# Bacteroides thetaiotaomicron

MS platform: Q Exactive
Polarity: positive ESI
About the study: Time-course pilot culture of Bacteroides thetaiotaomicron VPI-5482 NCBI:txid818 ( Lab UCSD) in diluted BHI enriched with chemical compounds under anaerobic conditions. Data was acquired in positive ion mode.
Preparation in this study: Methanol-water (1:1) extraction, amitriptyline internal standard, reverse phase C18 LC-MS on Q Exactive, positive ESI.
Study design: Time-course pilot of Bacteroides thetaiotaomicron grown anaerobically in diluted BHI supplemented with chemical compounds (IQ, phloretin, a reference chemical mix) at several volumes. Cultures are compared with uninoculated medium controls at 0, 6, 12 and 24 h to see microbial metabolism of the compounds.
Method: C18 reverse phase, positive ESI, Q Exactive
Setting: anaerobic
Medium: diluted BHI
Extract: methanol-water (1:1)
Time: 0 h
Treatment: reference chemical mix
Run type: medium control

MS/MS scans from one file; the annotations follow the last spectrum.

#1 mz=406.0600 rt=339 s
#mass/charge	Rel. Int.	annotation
153.019	11	C7H5O4+
180.029	13	C8H6NO4+
208.043	8	C10H10NO2S+
286.048	10	C15H10O6+•
289.017	15	C14H9O5S+
317.012	100	C15H9O6S+ (C3H7NO2 lost)
319.027	48	C15H11O6S+ (C3H5NO2 lost)
343.027	16	C17H11O6S+ (CH5NO2 lost)
361.037	17
406.060	50	C18H16NO8S+ (precursor)
#2 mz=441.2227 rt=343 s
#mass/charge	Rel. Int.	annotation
70.066	5	C4H8N+
72.081	5	C4H10N+
86.097	37	C5H12N+
100.112	5	C6H14N+
128.107	100	C7H14NO+
166.086	7	C9H12NO2+
208.097	6	C11H14NO3+
275.176	6	C16H23N2O2+
279.169	8
321.181	34	C17H25N2O4+
#3 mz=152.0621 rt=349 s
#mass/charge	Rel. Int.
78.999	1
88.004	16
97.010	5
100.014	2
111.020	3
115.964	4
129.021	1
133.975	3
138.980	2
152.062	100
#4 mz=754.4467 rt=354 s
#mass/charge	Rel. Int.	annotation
70.065	100	C4H8N+
86.097	13	C5H12N+
98.061	6	C5H8NO+
126.055	7	C6H8NO2+
169.134	27	C9H17N2O+
197.129	31	C10H17N2O2+
215.139	21	C10H19N2O3+
263.140	28	C14H19N2O3+
296.197	18	C15H26N3O3+
360.192	45	C19H26N3O4+
#5 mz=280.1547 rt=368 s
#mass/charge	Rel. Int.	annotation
69.070	1
86.097	1
121.065	2	C8H9O+
137.060	3	C8H9O2+
149.060	16	C9H9O2+
151.076	2	C9H11O2+
178.086	1
217.122	2	C14H17O2+ (CH5NO2 lost)
234.149	38	C14H20NO2+ (CH2O2 lost)
280.155	100	C15H22NO4+ (precursor)
#6 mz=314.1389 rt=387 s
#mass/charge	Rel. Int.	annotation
103.054	4	C8H7+
120.081	4	C8H10N+
121.065	4	C8H9O+
131.049	6	C9H7O+
149.060	29	C9H9O2+
166.086	3	C9H12NO2+
177.078	4	C10H11NO2+•
251.107	4	C17H15O2+ (CH5NO2 lost)
268.134	40	C17H18NO2+ (CH2O2 lost)
314.139	100	C18H20NO4+ (precursor)
#7 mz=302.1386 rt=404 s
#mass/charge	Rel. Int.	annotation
62.019	5
98.039	4
107.050	6	C7H7O+
120.081	5	C8H10N+
123.044	24	C7H7O2+
153.018	4
163.039	26	C9H7O3+
257.081	100	C15H13O4+ (C2H7N lost)
261.125	8
#8 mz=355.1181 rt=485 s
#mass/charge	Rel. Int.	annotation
155.049	4	C11H7O+
173.060	3	C11H9O2+
183.044	18	C12H7O2+
187.075	6	C12H11O2+
188.084	3	C12H12O2+•
199.075	3	C13H11O2+
215.071	20	C13H11O3+
216.078	8	C13H12O3+•
323.092	3	C19H15O5+ (CH4O lost)
355.118	100	C20H19O6+ (precursor)
#9 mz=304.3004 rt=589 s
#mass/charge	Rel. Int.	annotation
58.066	13	C3H8N+
86.087	1
91.054	41	C7H7+
93.096	1
98.097	1
162.140	1
212.237	21	C14H30N+ (C7H8 lost)
304.300	100	C21H38N+ (precursor)
#10 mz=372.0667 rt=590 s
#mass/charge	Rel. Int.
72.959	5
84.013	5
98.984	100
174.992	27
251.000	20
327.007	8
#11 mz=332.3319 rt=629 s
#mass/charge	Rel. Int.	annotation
58.066	15	C3H8N+
63.025	1
67.066	1
91.054	38	C7H7+
240.269	24	C16H34N+ (C7H8 lost)
251.849	1
259.778	1
332.332	100	C23H42N+ (precursor)
#12 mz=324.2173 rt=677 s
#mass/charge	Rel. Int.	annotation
57.070	14	C4H9+
149.024	100	C8H5O3+
205.087	5
213.891	4
231.899	4
241.885	13
259.895	5
283.226	4
286.198	3
312.211	3
#13 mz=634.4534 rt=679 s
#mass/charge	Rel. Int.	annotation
57.070	17	C4H9+ (*CCCC)
71.086	31	C5H11+ (*CCCCC)
85.101	25	C6H13+ (*CCCCCC)
87.044	17	C4H7O2+
89.060	100	C4H9O2+ (*CCOCCO)
121.065	22	C8H9O+
133.086	57	C6H13O3+ (*CCOCCOCCO)
147.081	8	C10H11O+
247.206	18	C17H27O+ (*CCOc1ccc(CCCCCCCCC)cc1)
291.232	22	C19H31O2+ (*CCOCCOc1ccc(CCCCCCCCC)cc1)
#14 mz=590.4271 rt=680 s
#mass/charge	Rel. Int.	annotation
57.070	20	C4H9+
71.086	30	C5H11+
85.101	18	C6H13+
87.044	16	C4H7O2+
89.060	100
121.065	24	C8H9O+
133.086	61
165.091	19	C10H13O2+
247.207	36	C17H27O+
291.233	33	C19H31O2+

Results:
1 (406.0600): Tentative composition C18H16NO8S+.
2 (441.2227): Likely formula C21H32N2O8 ([M+H]+, ion C21H33N2O8+). Class: Carboxylic acids and derivatives.
Candidates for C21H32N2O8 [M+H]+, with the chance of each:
CC(C)CC(NC1OC(CO)C(O)C(O)C1O)C(=O)NC(Cc1ccccc1)C(=O)O (in silico), p=11%
none of these, p=89%
3 (152.0621): Not annotated.
4 (754.4467): Likely formula C39H59N7O8 ([M+H]+, ion C39H60N7O8+). Class: Polypeptides.
Candidates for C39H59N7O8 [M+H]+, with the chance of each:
CC(C)C(NC(=O)C1CCCN1)C(=O)NC(C(=O)NC(C(=O)N1CCCC1C(=O)N1CCCC1C(=O)NC(Cc1ccccc1)C(=O)O)C(C)C)C(C)C (in silico), p=8%
CC(C)C(N)C(=O)N1CCCC1C(=O)NC(C(=O)NC(C(=O)N1CCCC1C(=O)N1CCCC1C(=O)NC(Cc1ccccc1)C(=O)O)C(C)C)C(C)C (in silico), p=4%
none of these, p=88%
5 (280.1547): Ion formula C15H22NO4+; adduct and structure open. Class: Carboxylic acids and derivatives.
6 (314.1389): Ion formula C18H20NO4+; adduct and structure open. Class: Carboxylic acids and derivatives.
7 (302.1386): Best formula C17H19NO4 as [M+H]+; not identified further.
8 (355.1181): Likely formula C20H18O6 ([M+H]+, ion C20H19O6+).
9 (304.3004): Ion formula C21H38N+; adduct and structure open. Class: Benzene and substituted derivatives.
10 (372.0667): Not annotated.
11 (332.3319): Ion formula C23H42N+; adduct and structure open. Class: Benzene and substituted derivatives.
12 (324.2173): Likely formula C18H26O4 ([M+NH4]+, ion C18H30NO4+). Class: Benzene and substituted derivatives.
Candidates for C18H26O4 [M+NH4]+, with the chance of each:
CC(C)CCCOC(=O)c1ccccc1C(=O)OCC(C)C, p=9%
1-O-hexyl 2-O-(2-methylpropyl) benzene-1,2-dicarboxylate, CCCCCCOC(=O)c1ccccc1C(=O)OCC(C)C, p=5%
none of these, p=86%
13 (634.4534): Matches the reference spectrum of Nonoxynol-9. Formula C33H60O10, ion [M+NH4]+, structure CCCCCCCCCc1ccc(OCCOCCOCCOCCOCCOCCOCCOCCOCCO)cc1. Compound class: Benzenoids > Phenol ethers.
14 (590.4271): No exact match. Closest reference: Nonoxynol-9, CCCCCCCCCc1ccc(OCCOCCOCCOCCOCCOCCOCCOCCOCCO)cc1 ([M+NH4]+ 634.4525), shifted by -44.0262 (-C2H4O). Likely C31H56O9, observed as [M+NH4]+. The formula is firmer than the structure.
